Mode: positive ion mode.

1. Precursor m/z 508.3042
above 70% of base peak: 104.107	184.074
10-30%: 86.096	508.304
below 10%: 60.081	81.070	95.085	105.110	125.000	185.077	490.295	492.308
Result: Ion formula C24H47NO8P+; adduct and structure open. (p = 0.94). Retention 252 s.
Assigned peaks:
  60.081 C3H10N+
  86.096 C5H12N+
  104.107 C5H14NO+
  125.000 C2H6O4P+
  184.074 C5H15NO4P+
  508.304 C24H47NO8P+ (precursor)

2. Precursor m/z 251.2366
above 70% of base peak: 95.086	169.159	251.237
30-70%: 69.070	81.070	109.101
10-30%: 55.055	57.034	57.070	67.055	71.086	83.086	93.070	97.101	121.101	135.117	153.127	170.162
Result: Ion formula C17H31O+; adduct and structure open. Likely class: Organooxygen compounds. (p = 1.00). Retention 327 s.
Assigned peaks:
  55.055 C4H7+
  57.034 C3H5O+
  57.070 C4H9+
  67.055 C5H7+
  69.070 C5H9+
  71.086 C5H11+
  81.070 C6H9+
  83.086 C6H11+
  93.070 C7H9+
  95.086 C7H11+
  97.101 C7H13+
  109.101 C8H13+
  121.101 C9H13+
  135.117 C10H15+
  153.127 C10H17O+ (loss of C7H14)
  169.159 C11H21O+ (loss of C6H10)
  251.237 C17H31O+ (precursor)

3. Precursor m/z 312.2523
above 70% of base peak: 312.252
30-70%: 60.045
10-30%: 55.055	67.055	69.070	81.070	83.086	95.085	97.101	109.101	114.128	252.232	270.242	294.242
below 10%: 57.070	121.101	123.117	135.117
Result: Ion formula C18H34NO3+; adduct and structure open. (p = 0.99). Retention 320 s.
Assigned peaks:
  55.055 C4H7+
  57.070 C4H9+
  60.045 C2H6NO+
  67.055 C5H7+
  69.070 C5H9+
  81.070 C6H9+
  83.086 C6H11+
  95.085 C7H11+
  97.101 C7H13+
  109.101 C8H13+
  114.128 C7H16N+
  121.101 C9H13+
  123.117 C9H15+
  135.117 C10H15+
  252.232 C16H30NO+ (loss of C2H4O2)
  270.242 C16H32NO2+ (loss of C2H2O)
  294.242 C18H32NO2+ (loss of H2O)
  312.252 C18H34NO3+ (precursor)

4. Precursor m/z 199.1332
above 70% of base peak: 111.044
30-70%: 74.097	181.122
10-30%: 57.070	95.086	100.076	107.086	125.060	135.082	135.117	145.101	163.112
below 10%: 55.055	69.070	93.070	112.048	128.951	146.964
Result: Ion C11H19O3+, likely [M+H]+ of C11H18O3; structure open. (p = 0.93). Retention 245 s.
Assigned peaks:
  55.055 C4H7+
  57.070 C4H9+
  69.070 C5H9+
  93.070 C7H9+
  95.086 C7H11+
  107.086 C8H11+ (loss of C3H8O3)
  111.044 C6H7O2+ (loss of C5H12O)
  125.060 C7H9O2+ (loss of C4H10O)
  135.117 C10H15+ (loss of CH2O2 + H2O)
  145.101 C11H13+ (loss of 3 H2O)
  163.112 C11H15O+ (loss of 2 H2O)
  181.122 C11H17O2+ (loss of H2O)

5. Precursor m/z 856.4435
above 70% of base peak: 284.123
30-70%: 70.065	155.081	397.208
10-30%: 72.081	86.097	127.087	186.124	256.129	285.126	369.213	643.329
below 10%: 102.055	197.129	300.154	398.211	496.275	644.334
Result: Ion C37H62N9O14+, likely [M+H]+ of C37H61N9O14; structure open. (p = 0.97). Retention 138 s.
Assigned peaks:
  70.065 C4H8N+
  72.081 C4H10N+
  86.097 C5H12N+
  102.055 C4H8NO2+
  127.087 C6H11N2O+
  155.081 C7H11N2O2+
  186.124 C8H16N3O2+
  197.129 C10H17N2O2+
  256.129 C11H18N3O4+

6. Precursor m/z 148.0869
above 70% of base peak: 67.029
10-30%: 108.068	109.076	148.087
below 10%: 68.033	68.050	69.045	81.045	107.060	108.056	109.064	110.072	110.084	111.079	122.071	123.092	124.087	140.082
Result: Ion formula C8H10N3+; adduct and structure open. (p = 0.95). Retention 344 s.
Assigned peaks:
  67.029 C3H3N2+ (loss of C5H7N)
  68.050 C4H6N+ (loss of C4H4N2)
  81.045 C4H5N2+ (loss of C4H5N)
  107.060 C6H7N2+ (loss of C2H3N)
  108.056 C5H6N3+ (loss of C3H4)
  108.068 C6H8N2+•
  109.076 C6H9N2+ (loss of C2HN)
  110.072 C5H8N3+ (loss of C3H2)
  122.071 C6H8N3+ (loss of C2H2)
  148.087 C8H10N3+ (precursor)

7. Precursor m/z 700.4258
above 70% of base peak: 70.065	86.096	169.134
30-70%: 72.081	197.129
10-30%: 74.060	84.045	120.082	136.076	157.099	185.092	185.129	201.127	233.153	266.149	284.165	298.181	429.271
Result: Ion C32H58N7O10+, likely [M+H]+ of C32H57N7O10; structure open. (p = 0.98). Retention 164 s.
Assigned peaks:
  70.065 C4H8N+
  72.081 C4H10N+
  74.060 C3H8NO+
  84.045 C4H6NO+
  86.096 C5H12N+
  136.076 C8H10NO+
  169.134 C9H17N2O+
  185.092 C8H13N2O3+
  185.129 C9H17N2O2+
  197.129 C10H17N2O2+
  201.127 C14H17O+
  233.153 C15H21O2+
  266.149 C13H20N3O3+
  284.165 C18H22NO2+
  298.181 C19H24NO2+

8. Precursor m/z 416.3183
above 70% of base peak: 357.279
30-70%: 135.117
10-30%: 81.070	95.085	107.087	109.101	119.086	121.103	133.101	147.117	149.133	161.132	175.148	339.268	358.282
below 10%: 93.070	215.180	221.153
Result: Ion formula C26H42NO3+; adduct and structure open. (p = 0.96). Retention 286 s.
Assigned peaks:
  81.070 C6H9+
  93.070 C7H9+
  95.085 C7H11+
  109.101 C8H13+
  119.086 C9H11+
  133.101 C10H13+
  135.117 C10H15+
  147.117 C11H15+
  149.133 C11H17+
  161.132 C12H17+
  175.148 C13H19+
  215.180 C16H23+
  221.153 C14H21O2+
  339.268 C24H35O+ (loss of C2H7NO2)
  357.279 C24H37O2+ (loss of C2H5NO)

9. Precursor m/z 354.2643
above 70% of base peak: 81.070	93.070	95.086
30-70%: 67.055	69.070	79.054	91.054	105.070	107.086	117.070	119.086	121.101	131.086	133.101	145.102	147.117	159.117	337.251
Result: Ion C20H36NO4+, likely [M+NH4]+ of C20H32O4; structure open. (p = 0.93). Retention 307 s.
Assigned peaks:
  67.055 C5H7+
  69.070 C5H9+
  79.054 C6H7+
  81.070 C6H9+
  91.054 C7H7+
  93.070 C7H9+
  95.086 C7H11+
  105.070 C8H9+
  107.086 C8H11+
  117.070 C9H9+
  119.086 C9H11+
  121.101 C9H13+
  131.086 C10H11+
  133.101 C10H13+
  145.102 C11H13+
  147.117 C11H15+
  159.117 C12H15+

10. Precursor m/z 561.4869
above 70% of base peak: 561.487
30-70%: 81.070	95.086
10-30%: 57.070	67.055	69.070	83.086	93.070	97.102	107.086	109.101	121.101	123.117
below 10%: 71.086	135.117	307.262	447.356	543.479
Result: Ion formula C36H65O4+; adduct and structure open. (p = 1.00). Retention 323 s.
Assigned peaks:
  57.070 C4H9+
  67.055 C5H7+
  69.070 C5H9+
  71.086 C5H11+
  81.070 C6H9+
  83.086 C6H11+
  93.070 C7H9+
  95.086 C7H11+
  97.102 C7H13+
  107.086 C8H11+
  109.101 C8H13+
  121.101 C9H13+
  123.117 C9H15+
  135.117 C10H15+
  307.262 C20H35O2+
  543.479 C36H63O3+ (loss of H2O)
  561.487 C36H65O4+ (precursor)

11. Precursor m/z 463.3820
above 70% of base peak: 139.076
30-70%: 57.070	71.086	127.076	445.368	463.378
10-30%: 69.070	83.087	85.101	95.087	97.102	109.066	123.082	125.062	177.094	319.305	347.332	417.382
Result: Ion formula C29H51O4+; adduct and structure open. (p = 0.98). Retention 369 s.
Assigned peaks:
  57.070 C4H9+
  69.070 C5H9+
  71.086 C5H11+
  83.087 C6H11+
  85.101 C6H13+
  95.087 C7H11+
  127.076 C7H11O2+
  139.076 C8H11O2+
  347.332 C24H43O+
  445.368 C29H49O3+ (loss of H2O)
  463.378 C29H51O4+ (precursor)
Chance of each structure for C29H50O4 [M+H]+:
  CC1=C(C)C(=O)C2(CCC(C)(O)CCCC(C)CCCC(C)CCCC(C)C)OC2(C)C1=O (13%)
  Alpha-Tocospiro A, CC(=O)C1(O)C(C)=C(C)C(=O)C12CCC(C)(CCCC(C)CCCC(C)CCCC(C)C)O2 (13%)
  CC1=C(CCC(C)(O)CCCC(C)CCCC(C)CCCC(C)C)C(=O)C2(C)OC2(C)C1=O (10%)
  CC1=C2CCC(C)(CCCC(C)CCCC(C)CCCC(C)C)OC23OC3(C)C(C)(O)C1=O (8%)
  CC1=C(C)C(=O)C2(C)OC(C)(CCCC(C)CCCC(C)CCCC(C)C)CCC2(O)C1=O (7%)
  not listed (49%)

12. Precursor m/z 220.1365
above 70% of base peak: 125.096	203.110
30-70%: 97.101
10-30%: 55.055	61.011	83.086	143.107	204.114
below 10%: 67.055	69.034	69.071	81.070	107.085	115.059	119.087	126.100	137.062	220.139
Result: Ion formula C10H22NO2S+; adduct and structure open. (p = 0.96). Retention 173 s.
Assigned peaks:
  55.055 C4H7+
  61.011 C2H5S+
  67.055 C5H7+
  69.034 C4H5O+
  69.071 C5H9+
  81.070 C6H9+
  83.086 C6H11+
  97.101 C7H13+
  107.085 C8H11+
  125.096 C8H13O+ (loss of C2H9NOS)
  143.107 C8H15O2+ (loss of C2H7NS)
  203.110 C10H19O2S+ (loss of NH3)
  220.139 C10H22NO2S+ (precursor)

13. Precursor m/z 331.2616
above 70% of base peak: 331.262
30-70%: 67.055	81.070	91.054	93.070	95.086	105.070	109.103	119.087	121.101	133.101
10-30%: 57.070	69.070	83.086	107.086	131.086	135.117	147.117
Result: Ion formula C22H35O2+; adduct and structure open. (p = 1.00). Retention 327 s.
Assigned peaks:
  57.070 C4H9+
  67.055 C5H7+
  69.070 C5H9+
  81.070 C6H9+
  83.086 C6H11+
  91.054 C7H7+
  93.070 C7H9+
  95.086 C7H11+
  105.070 C8H9+
  107.086 C8H11+
  121.101 C9H13+
  131.086 C10H11+
  133.101 C10H13+
  135.117 C10H15+
  147.117 C11H15+
  331.262 C22H35O2+ (precursor)

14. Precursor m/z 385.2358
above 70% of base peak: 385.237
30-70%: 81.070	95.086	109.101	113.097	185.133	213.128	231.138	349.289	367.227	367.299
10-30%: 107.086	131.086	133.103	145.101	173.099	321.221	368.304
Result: Ion formula C24H33O4+; adduct and structure open. (p = 1.00). Retention 267 s.
Assigned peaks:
  81.070 C6H9+
  95.086 C7H11+
  107.086 C8H11+
  109.101 C8H13+
  131.086 C10H11+
  145.101 C11H13+
  185.133 C14H17+
  213.128 C15H17O+
  231.138 C15H19O2+
  321.221 C23H29O+ (loss of CH2O2 + H2O)
  367.227 C24H31O3+ (loss of H2O)
  385.237 C24H33O4+ (precursor)

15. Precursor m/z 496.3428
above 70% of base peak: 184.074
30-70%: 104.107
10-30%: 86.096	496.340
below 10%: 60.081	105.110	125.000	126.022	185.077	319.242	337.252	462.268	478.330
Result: Lipid LPC 16:0 (C24H50NO7P, [M+H]+), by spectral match. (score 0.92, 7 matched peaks). Retention 467 s.
Assigned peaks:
  60.081 C3H10N+
  86.096 C5H12N+
  104.107 C5H14NO+
  125.000 C2H6O4P+
  184.074 C5H15NO4P+
  478.330 C24H49NO6P+ (loss of H2O)
  496.340 C24H51NO7P+ (precursor)

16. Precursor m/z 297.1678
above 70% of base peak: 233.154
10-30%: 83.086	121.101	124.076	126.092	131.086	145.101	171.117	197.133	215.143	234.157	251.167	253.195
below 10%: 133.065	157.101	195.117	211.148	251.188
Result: Ion C16H25O5+, likely [M+H]+ of C16H24O5; structure open. (p = 0.90). Retention 201 s.
Assigned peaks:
  83.086 C6H11+
  121.101 C9H13+
  131.086 C10H11+
  133.065 C9H9O+
  145.101 C11H13+
  157.101 C12H13+
  171.117 C13H15+
  195.117 C15H15+
  197.133 C15H17+
  215.143 C15H19O+ (loss of CH6O4)
  233.154 C15H21O2+ (loss of CH2O2 + H2O)

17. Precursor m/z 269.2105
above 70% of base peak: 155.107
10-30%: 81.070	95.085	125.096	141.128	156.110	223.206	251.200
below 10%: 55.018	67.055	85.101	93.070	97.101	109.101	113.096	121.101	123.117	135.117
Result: Ion formula C16H29O3+; adduct and structure open. (p = 0.99). Retention 310 s.
Assigned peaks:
  55.018 C3H3O+
  67.055 C5H7+
  81.070 C6H9+
  85.101 C6H13+
  93.070 C7H9+
  95.085 C7H11+
  97.101 C7H13+
  109.101 C8H13+
  113.096 C7H13O+
  121.101 C9H13+
  123.117 C9H15+
  125.096 C8H13O+
  135.117 C10H15+
  141.128 C9H17O+
  155.107 C9H15O2+
  223.206 C15H27O+ (loss of CH2O2)
  251.200 C16H27O2+ (loss of H2O)

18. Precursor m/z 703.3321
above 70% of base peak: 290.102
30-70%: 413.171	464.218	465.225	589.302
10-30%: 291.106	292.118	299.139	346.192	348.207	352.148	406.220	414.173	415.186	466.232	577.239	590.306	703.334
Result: Formula only (level 4): C31H51N4O12P, [M+H]+. Retention 268 s.
Assigned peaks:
  466.232 C19H37N3O8P+
  589.302 C26H46N4O9P+
  703.334 C31H52N4O12P+ (precursor)

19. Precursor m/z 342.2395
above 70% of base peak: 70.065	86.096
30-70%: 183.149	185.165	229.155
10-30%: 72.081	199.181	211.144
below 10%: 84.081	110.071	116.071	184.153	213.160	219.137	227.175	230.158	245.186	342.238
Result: Formula C17H31N3O4, ion [M+H]+. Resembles diprotin A (CCC(C)C(N)C(=O)N1CCCC1C(=O)NC(C(=O)O)C(C)CC) but not peak for peak; possibly an isomer. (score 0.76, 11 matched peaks). Retention 141 s.
Assigned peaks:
  70.065 C4H8N+
  72.081 C4H10N+
  84.081 C5H10N+
  86.096 C5H12N+
  116.071 C5H10NO2+
  183.149 C10H19N2O+
  211.144 C11H19N2O2+
  229.155 C11H21N2O3+
  342.238 C17H32N3O4+ (precursor)

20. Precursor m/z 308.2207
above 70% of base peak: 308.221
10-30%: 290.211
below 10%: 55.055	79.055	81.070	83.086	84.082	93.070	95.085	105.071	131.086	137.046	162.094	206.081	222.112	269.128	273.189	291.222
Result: Best ion formula, uncertain: C18H30NO3+. (p = 0.77). Retention 209 s.
Assigned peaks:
  55.055 C4H7+
  79.055 C6H7+
  81.070 C6H9+
  83.086 C6H11+
  84.082 C5H10N+
  93.070 C7H9+
  95.085 C7H11+
  131.086 C10H11+
  137.046 C7H7NO2+•
  222.112 C12H16NO3+ (loss of C6H14)
  290.211 C18H28NO2+ (loss of H2O)
  308.221 C18H30NO3+ (precursor)

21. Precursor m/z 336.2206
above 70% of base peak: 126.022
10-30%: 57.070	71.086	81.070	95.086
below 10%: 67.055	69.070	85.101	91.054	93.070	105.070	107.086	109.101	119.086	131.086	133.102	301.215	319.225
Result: Ion C16H34NO4S+, likely [M+H]+ of C16H33NO4S; structure open. (p = 0.86). Retention 306 s.
Assigned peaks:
  57.070 C4H9+
  67.055 C5H7+
  69.070 C5H9+
  71.086 C5H11+
  81.070 C6H9+
  85.101 C6H13+
  91.054 C7H7+
  93.070 C7H9+
  95.086 C7H11+
  105.070 C8H9+
  107.086 C8H11+
  109.101 C8H13+
  119.086 C9H11+
  126.022 C2H8NO3S+
  131.086 C10H11+
Chance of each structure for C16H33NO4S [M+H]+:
  N-tetradecanoyl-taurine, CCCCCCCCCCCCCC(=O)NCCS(=O)(=O)O (49%)
  not listed (51%)

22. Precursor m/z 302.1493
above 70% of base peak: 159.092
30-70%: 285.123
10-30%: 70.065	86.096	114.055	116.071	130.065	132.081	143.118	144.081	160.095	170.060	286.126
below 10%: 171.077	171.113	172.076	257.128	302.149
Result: Tentative: trp-pro (C16H19N3O3, [M+H]+), NC(Cc1c[nH]c2ccccc12)C(=O)N1CCCC1C(=O)O, or a close isomer. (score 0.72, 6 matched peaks). Retention 132 s.
Assigned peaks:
  132.081 C9H10N+
  144.081 C10H10N+
  159.092 C10H11N2+
  170.060 C11H8NO+
  257.128 C15H17N2O2+ (loss of CH3NO)
  285.123 C16H17N2O3+ (loss of NH3)
  302.149 C16H20N3O3+ (precursor)

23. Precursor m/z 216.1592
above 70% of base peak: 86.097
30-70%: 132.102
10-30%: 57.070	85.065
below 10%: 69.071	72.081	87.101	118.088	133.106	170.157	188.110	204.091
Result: Ion C11H22NO3+, likely [M+H]+ of C11H21NO3; structure open. (p = 0.97). Retention 205 s.
Assigned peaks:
  57.070 C4H9+
  72.081 C4H10N+
  85.065 C5H9O+
  86.097 C5H12N+
  132.102 C6H14NO2+ (loss of C5H8O)
Chance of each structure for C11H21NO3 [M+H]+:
  4-methyl-2-(3-methylbutanoylamino)pentanoic acid, CC(C)CC(=O)NC(CC(C)C)C(=O)O (in silico) (5%)
  4-methyl-2-(2-methylbutanoylamino)pentanoic acid, CCC(C)C(=O)NC(CC(C)C)C(=O)O (5%)
  not listed (90%)

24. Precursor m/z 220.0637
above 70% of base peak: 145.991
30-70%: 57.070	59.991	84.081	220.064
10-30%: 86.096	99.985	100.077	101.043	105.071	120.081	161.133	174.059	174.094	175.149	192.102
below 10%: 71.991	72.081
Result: Ion C8H14NO4S+, likely [M+H]+ of C8H13NO4S; structure open. (p = 0.94). Retention 150 s.
Assigned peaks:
  57.070 C4H9+
  59.991 CH2NS+
  71.991 C2H2NS+
  72.081 C4H10N+
  84.081 C5H10N+
  86.096 C5H12N+
  99.985 C3H2NOS+
  120.081 C8H10N+ (loss of H4O4S)
  145.991 C4H4NO3S+ (loss of C4H10O)
  174.059 C7H12NO2S+ (loss of CH2O2)
  220.064 C8H14NO4S+ (precursor)

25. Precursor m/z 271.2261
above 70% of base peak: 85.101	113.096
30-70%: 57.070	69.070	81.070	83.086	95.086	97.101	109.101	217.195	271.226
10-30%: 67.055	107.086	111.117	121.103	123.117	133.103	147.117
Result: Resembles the [M+H]+ spectrum of FA 18:1;O2 (m/z 315.2530); the precursor differs by -C2H4O. (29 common, 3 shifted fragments) Formula C16H30O3, [M+H]+. Treat the relationship as a lead only. Retention 317 s.
Assigned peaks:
  57.070 C4H9+
  67.055 C5H7+
  69.070 C5H9+
  81.070 C6H9+
  83.086 C6H11+
  85.101 C6H13+
  95.086 C7H11+
  97.101 C7H13+
  107.086 C8H11+
  109.101 C8H13+
  113.096 C7H13O+
  123.117 C9H15+
  147.117 C11H15+
  217.195 C16H25+ (loss of 3 H2O)
  271.226 C16H31O3+ (precursor)

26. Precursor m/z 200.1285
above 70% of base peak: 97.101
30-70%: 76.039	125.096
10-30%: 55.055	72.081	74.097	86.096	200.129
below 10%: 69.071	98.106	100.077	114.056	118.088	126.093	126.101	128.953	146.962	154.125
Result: Ion formula C10H18NO3+; adduct and structure open. (p = 1.00). Retention 169 s.
Assigned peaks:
  55.055 C4H7+
  69.071 C5H9+
  72.081 C4H10N+
  74.097 C4H12N+
  76.039 C2H6NO2+
  86.096 C5H12N+
  97.101 C7H13+
  100.077 C5H10NO+
  125.096 C8H13O+ (loss of C2H5NO2)
  200.129 C10H18NO3+ (precursor)

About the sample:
Organism or sample type: Mus musculus
Mass spectrometer: Q-Exactive
Preparation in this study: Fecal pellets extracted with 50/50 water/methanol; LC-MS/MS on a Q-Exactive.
Genotype: LDLR knockout
Time: collection 17
Dose: 8 weeks
Treatment: intermittent hypoxia (IHH)
Latitude and longitude as deposited: 32.84 N, 117.26 W
Extract: 50/50 water/methanol
Setting: In chamber
Medium: high-fat diet
Cage: 1
Material: feces
Data set: Mouse Fecal Metabolites
